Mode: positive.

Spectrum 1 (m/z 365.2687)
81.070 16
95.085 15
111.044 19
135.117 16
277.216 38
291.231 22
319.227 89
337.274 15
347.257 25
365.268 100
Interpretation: The ion is C22H37O4+. Estimated probability 0.97. Retention 7.3 min.
Fragment ions: 81.070 C6H9+ | 95.085 C7H11+ | 111.044 C6H7O2+ | 135.117 C10H15+ | 277.216 C18H29O2+ (loss of C4H8O2) | 291.231 C19H31O2+ (loss of C3H6O2) | 319.227 C20H31O3+ (loss of C2H6O) | 337.274 C21H37O3+ (loss of CO) | 347.257 C22H35O3+ (loss of H2O) | 365.268 C22H37O4+ (precursor)

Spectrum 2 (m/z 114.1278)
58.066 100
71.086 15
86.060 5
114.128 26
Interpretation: The ion is C7H16N+. Estimated probability 0.97. Retention 10.2 min.
Fragment ions: 58.066 C3H8N+ (loss of C4H8) | 71.086 C5H11+ (loss of C2H5N) | 114.128 C7H16N+ (precursor)

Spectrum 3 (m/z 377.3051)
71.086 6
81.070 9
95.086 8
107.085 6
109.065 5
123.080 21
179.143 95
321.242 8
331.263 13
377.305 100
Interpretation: C24H41O3+; most likely C24H40O3 as [M+H]+. No structure assigned. Estimated probability 0.87. Retention 9.5 min.
Ranked candidates for C24H40O3 [M+H]+: CCCCCc1oc(C=CCCCCCCCCC(=O)OCC)c(C)c1C (in silico): 16% | something else: 84%
Fragment ions: 71.086 C5H11+ | 81.070 C6H9+ | 95.086 C7H11+ | 107.085 C8H11+ | 109.065 C7H9O+ | 123.080 C8H11O+ | 179.143 C12H19O+ (loss of C12H22O2) | 321.242 C20H33O3+ (loss of C4H8) | 331.263 C22H35O2+ (loss of C2H6O) | 377.305 C24H41O3+ (precursor)

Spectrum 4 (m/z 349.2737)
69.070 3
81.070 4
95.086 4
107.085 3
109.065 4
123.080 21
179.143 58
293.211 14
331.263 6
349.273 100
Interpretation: The ion is C22H37O3+. Estimated probability 0.99. Retention 7.5 min.
Fragment ions: 69.070 C5H9+ | 81.070 C6H9+ | 95.086 C7H11+ | 107.085 C8H11+ | 109.065 C7H9O+ | 123.080 C8H11O+ | 179.143 C12H19O+ (loss of C10H18O2) | 293.211 C18H29O3+ (loss of C4H8) | 331.263 C22H35O2+ (loss of H2O) | 349.273 C22H37O3+ (precursor)

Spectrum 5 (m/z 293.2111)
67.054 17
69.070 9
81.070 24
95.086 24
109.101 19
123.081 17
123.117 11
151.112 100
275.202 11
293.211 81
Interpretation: Ion formula probably C18H29O3+. Estimated probability 0.75. Retention 8.5 min.
Fragment ions: 67.054 C5H7+ | 69.070 C5H9+ | 81.070 C6H9+ | 95.086 C7H11+ (loss of C11H18O3) | 109.101 C8H13+ (loss of C10H16O3) | 123.081 C8H11O+ (loss of C10H18O2) | 123.117 C9H15+ (loss of C9H14O3) | 151.112 C10H15O+ (loss of C8H14O2) | 293.211 C18H29O3+ (precursor)

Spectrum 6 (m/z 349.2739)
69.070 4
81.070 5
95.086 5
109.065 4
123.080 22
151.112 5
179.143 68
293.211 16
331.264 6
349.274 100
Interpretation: The ion is C22H37O3+. Estimated probability 0.99. Retention 9.7 min.
Fragment ions: 69.070 C5H9+ | 81.070 C6H9+ | 95.086 C7H11+ | 109.065 C7H9O+ | 123.080 C8H11O+ | 151.112 C10H15O+ (loss of C12H22O2) | 179.143 C12H19O+ (loss of C10H18O2) | 293.211 C18H29O3+ (loss of C4H8) | 331.264 C22H35O2+ (loss of H2O) | 349.274 C22H37O3+ (precursor)

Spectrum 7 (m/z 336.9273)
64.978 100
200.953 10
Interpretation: No annotation. Retention 11.9 min.

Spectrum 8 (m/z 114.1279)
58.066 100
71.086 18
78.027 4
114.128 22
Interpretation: C7H16N+; most likely C7H15N as [M+H]+. No structure assigned. Estimated probability 0.90. Retention 11.4 min.
Ranked candidates for C7H16N [M]+: mepiquat, C[N+]1(C)CCCCC1: 7% | 1,1,2,2-tetramethylazetidin-1-ium, CC1(C)CC[N+]1(C)C: 5% | something else: 88%
Fragment ions: 58.066 C3H8N+ (loss of C4H8) | 71.086 C5H11+ (loss of C2H5N) | 114.128 C7H16N+ (precursor)

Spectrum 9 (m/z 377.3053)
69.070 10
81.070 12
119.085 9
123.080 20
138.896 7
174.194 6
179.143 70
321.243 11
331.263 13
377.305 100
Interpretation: The ion is C24H41O3+. Estimated probability 0.99. Retention 9.8 min.
Fragment ions: 69.070 C5H9+ | 81.070 C6H9+ | 119.085 C9H11+ | 123.080 C8H11O+ | 179.143 C12H19O+ (loss of C12H22O2) | 321.243 C20H33O3+ (loss of C4H8) | 331.263 C22H35O2+ (loss of C2H6O) | 377.305 C24H41O3+ (precursor)

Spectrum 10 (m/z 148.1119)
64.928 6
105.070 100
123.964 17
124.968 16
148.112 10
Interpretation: The ion is C10H14N+. Estimated probability 0.99. Retention 10.7 min.
Fragment ions: 105.070 C8H9+ (loss of C2H5N) | 148.112 C10H14N+ (precursor)

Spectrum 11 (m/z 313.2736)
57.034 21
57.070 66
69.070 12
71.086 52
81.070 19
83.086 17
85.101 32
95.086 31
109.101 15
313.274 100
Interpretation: The ion is C19H37O3+. Estimated probability 1.00. Retention 7.8 min.
Fragment ions: 57.034 C3H5O+ | 57.070 C4H9+ | 69.070 C5H9+ | 71.086 C5H11+ | 81.070 C6H9+ | 83.086 C6H11+ | 85.101 C6H13+ | 95.086 C7H11+ | 109.101 C8H13+ | 313.274 C19H37O3+ (precursor)

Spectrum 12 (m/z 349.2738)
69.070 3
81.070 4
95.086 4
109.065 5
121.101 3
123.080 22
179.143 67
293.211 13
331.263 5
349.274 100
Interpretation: The ion is C22H37O3+. Estimated probability 1.00. Retention 8.9 min.
Fragment ions: 69.070 C5H9+ | 81.070 C6H9+ | 95.086 C7H11+ | 109.065 C7H9O+ | 121.101 C9H13+ | 123.080 C8H11O+ | 179.143 C12H19O+ (loss of C10H18O2) | 293.211 C18H29O3+ (loss of C4H8) | 331.263 C22H35O2+ (loss of H2O) | 349.274 C22H37O3+ (precursor)

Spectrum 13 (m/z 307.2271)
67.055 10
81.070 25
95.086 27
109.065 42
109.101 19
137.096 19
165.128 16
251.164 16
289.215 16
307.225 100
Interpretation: The ion is C19H31O3+. Estimated probability 0.99. Retention 8.4 min.
Fragment ions: 67.055 C5H7+ | 81.070 C6H9+ | 95.086 C7H11+ | 109.065 C7H9O+ (loss of C12H22O2) | 109.101 C8H13+ (loss of C11H18O3) | 137.096 C9H13O+ (loss of C10H18O2) | 165.128 C11H17O+ (loss of C8H14O2) | 251.164 C15H23O3+ (loss of C4H8) | 289.215 C19H29O2+ (loss of H2O) | 307.225 C19H31O3+ (precursor)

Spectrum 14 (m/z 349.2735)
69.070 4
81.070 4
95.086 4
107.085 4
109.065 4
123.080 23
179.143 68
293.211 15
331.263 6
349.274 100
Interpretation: C22H37O3+; most likely C22H36O3 as [M+H]+. No structure assigned. Estimated probability 0.79. Retention 8.2 min.
Ranked candidates for C22H36O3 [M+H]+: 12,15-Epoxy-13,14-dimethyleicosa-10,12,14-trienoic acid, CCCCCc1oc(C=CCCCCCCCCC(=O)O)c(C)c1C: 38% | something else: 62%
Fragment ions: 69.070 C5H9+ | 81.070 C6H9+ | 95.086 C7H11+ | 107.085 C8H11+ | 109.065 C7H9O+ | 123.080 C8H11O+ | 179.143 C12H19O+ (loss of C10H18O2) | 293.211 C18H29O3+ (loss of C4H8) | 331.263 C22H35O2+ (loss of H2O) | 349.274 C22H37O3+ (precursor)

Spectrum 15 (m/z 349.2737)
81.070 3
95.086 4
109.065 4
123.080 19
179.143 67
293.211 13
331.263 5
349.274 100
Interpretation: The ion is C22H37O3+. Estimated probability 0.99. Retention 9.3 min.
Fragment ions: 81.070 C6H9+ | 95.086 C7H11+ | 109.065 C7H9O+ | 123.080 C8H11O+ | 179.143 C12H19O+ (loss of C10H18O2) | 293.211 C18H29O3+ (loss of C4H8) | 331.263 C22H35O2+ (loss of H2O) | 349.274 C22H37O3+ (precursor)

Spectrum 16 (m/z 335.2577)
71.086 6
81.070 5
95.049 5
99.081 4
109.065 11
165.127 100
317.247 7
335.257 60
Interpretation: The ion is C21H35O3+. Estimated probability 0.99. Retention 7.8 min.
Fragment ions: 71.086 C5H11+ | 81.070 C6H9+ | 95.049 C6H7O+ | 99.081 C6H11O+ | 109.065 C7H9O+ | 165.127 C11H17O+ (loss of C10H18O2) | 317.247 C21H33O2+ (loss of H2O) | 335.257 C21H35O3+ (precursor)

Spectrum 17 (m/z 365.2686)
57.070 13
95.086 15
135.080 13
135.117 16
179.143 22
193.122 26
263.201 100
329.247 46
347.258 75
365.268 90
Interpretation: The ion is C22H37O4+. Estimated probability 0.97. Retention 7.7 min.
Fragment ions: 57.070 C4H9+ | 95.086 C7H11+ | 135.080 C9H11O+ | 135.117 C10H15+ | 179.143 C12H19O+ (loss of C10H18O3) | 193.122 C12H17O2+ (loss of C10H20O2) | 263.201 C17H27O2+ (loss of C5H10O2) | 329.247 C22H33O2+ (loss of 2 H2O) | 347.258 C22H35O3+ (loss of H2O) | 365.268 C22H37O4+ (precursor)

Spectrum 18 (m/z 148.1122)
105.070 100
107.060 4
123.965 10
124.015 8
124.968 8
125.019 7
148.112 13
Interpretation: The ion is C10H14N+. Estimated probability 0.99. Retention 11.9 min.
Fragment ions: 105.070 C8H9+ (loss of C2H5N) | 148.112 C10H14N+ (precursor)

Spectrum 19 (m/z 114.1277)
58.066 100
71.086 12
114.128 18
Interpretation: The ion is C7H16N+. Estimated probability 0.97. Retention 10.6 min.
Fragment ions: 58.066 C3H8N+ (loss of C4H8) | 71.086 C5H11+ (loss of C2H5N) | 114.128 C7H16N+ (precursor)

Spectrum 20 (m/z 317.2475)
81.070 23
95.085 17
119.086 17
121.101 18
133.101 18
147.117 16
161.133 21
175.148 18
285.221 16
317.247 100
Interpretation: The ion is C21H33O2+. Estimated probability 1.00. Retention 8.4 min.
Fragment ions: 81.070 C6H9+ | 95.085 C7H11+ | 119.086 C9H11+ (loss of C12H22O2) | 121.101 C9H13+ (loss of C12H20O2) | 133.101 C10H13+ (loss of C11H20O2) | 147.117 C11H15+ (loss of C10H18O2) | 161.133 C12H17+ (loss of C9H16O2) | 175.148 C13H19+ (loss of C8H14O2) | 285.221 C20H29O+ (loss of CH4O) | 317.247 C21H33O2+ (precursor)

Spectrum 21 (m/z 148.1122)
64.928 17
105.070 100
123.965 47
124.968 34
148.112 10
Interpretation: The ion is C10H14N+. Estimated probability 0.99. Retention 11.1 min.
Fragment ions: 105.070 C8H9+ (loss of C2H5N) | 148.112 C10H14N+ (precursor)

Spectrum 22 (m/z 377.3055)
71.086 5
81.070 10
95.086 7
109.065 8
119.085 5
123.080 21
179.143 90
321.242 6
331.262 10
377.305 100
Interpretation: C24H41O3+; most likely C24H40O3 as [M+H]+. No structure assigned. Estimated probability 0.86. Retention 11.0 min.
Ranked candidates for C24H40O3 [M+H]+: CCCCCc1oc(C=CCCCCCCCCC(=O)OCC)c(C)c1C (in silico): 16% | something else: 84%
Fragment ions: 71.086 C5H11+ | 81.070 C6H9+ | 95.086 C7H11+ | 109.065 C7H9O+ | 119.085 C9H11+ | 123.080 C8H11O+ | 179.143 C12H19O+ (loss of C12H22O2) | 321.242 C20H33O3+ (loss of C4H8) | 331.262 C22H35O2+ (loss of C2H6O) | 377.305 C24H41O3+ (precursor)

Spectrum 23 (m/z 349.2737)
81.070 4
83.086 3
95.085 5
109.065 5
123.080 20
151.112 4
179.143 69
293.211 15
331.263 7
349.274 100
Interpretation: The ion is C22H37O3+. Estimated probability 0.99. Retention 10.6 min.
Fragment ions: 81.070 C6H9+ | 83.086 C6H11+ | 95.085 C7H11+ | 109.065 C7H9O+ | 123.080 C8H11O+ | 151.112 C10H15O+ (loss of C12H22O2) | 179.143 C12H19O+ (loss of C10H18O2) | 293.211 C18H29O3+ (loss of C4H8) | 331.263 C22H35O2+ (loss of H2O) | 349.274 C22H37O3+ (precursor)

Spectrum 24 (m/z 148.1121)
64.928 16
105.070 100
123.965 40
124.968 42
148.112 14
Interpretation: The ion is C10H14N+. Estimated probability 0.99. Retention 11.4 min.
Fragment ions: 105.070 C8H9+ (loss of C2H5N) | 148.112 C10H14N+ (precursor)

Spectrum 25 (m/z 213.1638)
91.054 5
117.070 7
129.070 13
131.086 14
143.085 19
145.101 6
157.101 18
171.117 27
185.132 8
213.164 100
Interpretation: The ion is C16H21+. Estimated probability 1.00. Retention 7.3 min.
Fragment ions: 91.054 C7H7+ (loss of C9H14) | 117.070 C9H9+ (loss of C7H12) | 129.070 C10H9+ (loss of C6H12) | 131.086 C10H11+ (loss of C6H10) | 143.085 C11H11+ (loss of C5H10) | 145.101 C11H13+ (loss of C5H8) | 157.101 C12H13+ (loss of C4H8) | 171.117 C13H15+ (loss of C3H6) | 185.132 C14H17+ (loss of C2H4) | 213.164 C16H21+ (precursor)

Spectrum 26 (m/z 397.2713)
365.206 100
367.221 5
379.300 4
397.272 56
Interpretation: No confident match or formula. Retention 7.4 min.

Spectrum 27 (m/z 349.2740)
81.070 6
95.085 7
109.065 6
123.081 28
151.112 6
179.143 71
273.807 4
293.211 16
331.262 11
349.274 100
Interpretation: The ion is C22H37O3+. Estimated probability 0.99. Retention 11.7 min.
Fragment ions: 81.070 C6H9+ | 95.085 C7H11+ | 109.065 C7H9O+ | 123.081 C8H11O+ | 151.112 C10H15O+ (loss of C12H22O2) | 179.143 C12H19O+ (loss of C10H18O2) | 293.211 C18H29O3+ (loss of C4H8) | 331.262 C22H35O2+ (loss of H2O) | 349.274 C22H37O3+ (precursor)

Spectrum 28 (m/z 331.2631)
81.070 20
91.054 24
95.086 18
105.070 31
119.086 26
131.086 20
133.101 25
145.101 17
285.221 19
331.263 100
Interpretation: The ion is C22H35O2+. Class: Fatty Acyls. May be an in-source fragment. Estimated probability 1.00. Retention 7.5 min.
Fragment ions: 81.070 C6H9+ | 91.054 C7H7+ | 95.086 C7H11+ | 105.070 C8H9+ | 119.086 C9H11+ | 131.086 C10H11+ | 133.101 C10H13+ (loss of C12H22O2) | 145.101 C11H13+ (loss of C11H22O2) | 285.221 C20H29O+ (loss of C2H6O) | 331.263 C22H35O2+ (precursor)

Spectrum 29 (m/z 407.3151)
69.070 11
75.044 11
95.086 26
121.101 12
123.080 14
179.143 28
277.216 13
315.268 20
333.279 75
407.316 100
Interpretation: Ion formula probably C25H43O4+. Estimated probability 0.77. Retention 8.9 min.
Fragment ions: 69.070 C5H9+ | 75.044 C3H7O2+ | 95.086 C7H11+ | 121.101 C9H13+ | 123.080 C8H11O+ | 179.143 C12H19O+ | 277.216 C18H29O2+ (loss of C7H14O2) | 315.268 C22H35O+ (loss of C3H8O3) | 333.279 C22H37O2+ (loss of C3H6O2) | 407.316 C25H43O4+ (precursor)

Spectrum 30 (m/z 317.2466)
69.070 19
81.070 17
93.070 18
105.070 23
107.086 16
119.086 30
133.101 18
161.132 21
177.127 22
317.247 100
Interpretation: The ion is C21H33O2+. Estimated probability 0.99. Retention 8.0 min.
Fragment ions: 69.070 C5H9+ | 81.070 C6H9+ | 93.070 C7H9+ | 105.070 C8H9+ | 107.086 C8H11+ | 119.086 C9H11+ (loss of C12H22O2) | 133.101 C10H13+ (loss of C11H20O2) | 161.132 C12H17+ (loss of C9H16O2) | 177.127 C12H17O+ (loss of C9H16O) | 317.247 C21H33O2+ (precursor)

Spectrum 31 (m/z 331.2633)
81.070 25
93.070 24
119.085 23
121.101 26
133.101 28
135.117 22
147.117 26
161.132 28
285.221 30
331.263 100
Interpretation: The ion is C22H35O2+. Estimated probability 1.00. Retention 8.6 min.
Fragment ions: 81.070 C6H9+ | 93.070 C7H9+ | 119.085 C9H11+ | 121.101 C9H13+ | 133.101 C10H13+ (loss of C12H22O2) | 135.117 C10H15+ (loss of C12H20O2) | 147.117 C11H15+ (loss of C11H20O2) | 161.132 C12H17+ (loss of C10H18O2) | 285.221 C20H29O+ (loss of C2H6O) | 331.263 C22H35O2+ (precursor)

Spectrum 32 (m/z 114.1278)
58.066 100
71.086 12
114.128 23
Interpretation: The ion is C7H16N+. Estimated probability 0.97. Retention 11.0 min.
Fragment ions: 58.066 C3H8N+ (loss of C4H8) | 71.086 C5H11+ (loss of C2H5N) | 114.128 C7H16N+ (precursor)

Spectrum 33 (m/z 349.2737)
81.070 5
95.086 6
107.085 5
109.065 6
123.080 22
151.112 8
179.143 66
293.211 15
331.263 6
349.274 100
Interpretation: C22H37O3+; most likely C22H36O3 as [M+H]+. No structure assigned. Estimated probability 0.78. Retention 7.8 min.
Ranked candidates for C22H36O3 [M+H]+: 12,15-Epoxy-13,14-dimethyleicosa-10,12,14-trienoic acid, CCCCCc1oc(C=CCCCCCCCCC(=O)O)c(C)c1C: 38% | something else: 62%
Fragment ions: 81.070 C6H9+ | 95.086 C7H11+ | 107.085 C8H11+ | 109.065 C7H9O+ | 123.080 C8H11O+ | 151.112 C10H15O+ (loss of C12H22O2) | 179.143 C12H19O+ (loss of C10H18O2) | 293.211 C18H29O3+ (loss of C4H8) | 331.263 C22H35O2+ (loss of H2O) | 349.274 C22H37O3+ (precursor)

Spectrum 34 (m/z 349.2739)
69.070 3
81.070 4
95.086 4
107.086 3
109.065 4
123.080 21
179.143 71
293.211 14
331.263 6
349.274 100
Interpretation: C22H37O3+; most likely C22H36O3 as [M+H]+. No structure assigned. Estimated probability 0.80. Retention 10.1 min.
Ranked candidates for C22H36O3 [M+H]+: 12,15-Epoxy-13,14-dimethyleicosa-10,12,14-trienoic acid, CCCCCc1oc(C=CCCCCCCCCC(=O)O)c(C)c1C: 38% | something else: 62%
Fragment ions: 69.070 C5H9+ | 81.070 C6H9+ | 95.086 C7H11+ | 107.086 C8H11+ | 109.065 C7H9O+ | 123.080 C8H11O+ | 179.143 C12H19O+ (loss of C10H18O2) | 293.211 C18H29O3+ (loss of C4H8) | 331.263 C22H35O2+ (loss of H2O) | 349.274 C22H37O3+ (precursor)

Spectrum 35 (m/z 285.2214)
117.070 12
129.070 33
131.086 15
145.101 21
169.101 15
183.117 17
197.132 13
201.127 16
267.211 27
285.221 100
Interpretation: The ion is C20H29O+. Estimated probability 1.00. Retention 7.6 min.
Fragment ions: 117.070 C9H9+ (loss of C11H20O) | 129.070 C10H9+ (loss of C10H20O) | 131.086 C10H11+ (loss of C10H18O) | 145.101 C11H13+ (loss of C9H16O) | 169.101 C13H13+ (loss of C7H16O) | 183.117 C14H15+ (loss of C6H14O) | 197.132 C15H17+ (loss of C5H12O) | 201.127 C14H17O+ (loss of C6H12) | 267.211 C20H27+ (loss of H2O) | 285.221 C20H29O+ (precursor)

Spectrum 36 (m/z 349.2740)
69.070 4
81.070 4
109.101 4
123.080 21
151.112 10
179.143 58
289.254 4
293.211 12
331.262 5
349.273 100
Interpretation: The ion is C22H37O3+. Estimated probability 0.99. Retention 11.0 min.
Fragment ions: 69.070 C5H9+ | 81.070 C6H9+ | 109.101 C8H13+ | 123.080 C8H11O+ | 151.112 C10H15O+ (loss of C12H22O2) | 179.143 C12H19O+ (loss of C10H18O2) | 293.211 C18H29O3+ (loss of C4H8) | 349.273 C22H37O3+ (precursor)

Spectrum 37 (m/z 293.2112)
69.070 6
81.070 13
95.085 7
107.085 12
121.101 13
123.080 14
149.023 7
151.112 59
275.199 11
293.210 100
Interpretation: Ion formula probably C18H29O3+. Estimated probability 0.75. Retention 8.1 min.
Fragment ions: 69.070 C5H9+ | 81.070 C6H9+ | 95.085 C7H11+ (loss of C11H18O3) | 107.085 C8H11+ (loss of C10H18O3) | 121.101 C9H13+ (loss of C9H16O3) | 123.080 C8H11O+ (loss of C10H18O2) | 151.112 C10H15O+ (loss of C8H14O2) | 293.210 C18H29O3+ (precursor)

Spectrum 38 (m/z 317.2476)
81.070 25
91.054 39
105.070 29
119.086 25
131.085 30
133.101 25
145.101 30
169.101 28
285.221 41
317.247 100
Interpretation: The ion is C21H33O2+. Estimated probability 1.00. Retention 7.3 min.
Fragment ions: 81.070 C6H9+ | 91.054 C7H7+ | 105.070 C8H9+ | 119.086 C9H11+ (loss of C12H22O2) | 131.085 C10H11+ (loss of C11H22O2) | 133.101 C10H13+ (loss of C11H20O2) | 145.101 C11H13+ (loss of C10H20O2) | 169.101 C13H13+ (loss of C8H20O2) | 285.221 C20H29O+ (loss of CH4O) | 317.247 C21H33O2+ (precursor)

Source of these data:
Source given for the study: environmental samples
Acquired on: Q Exactive
Method: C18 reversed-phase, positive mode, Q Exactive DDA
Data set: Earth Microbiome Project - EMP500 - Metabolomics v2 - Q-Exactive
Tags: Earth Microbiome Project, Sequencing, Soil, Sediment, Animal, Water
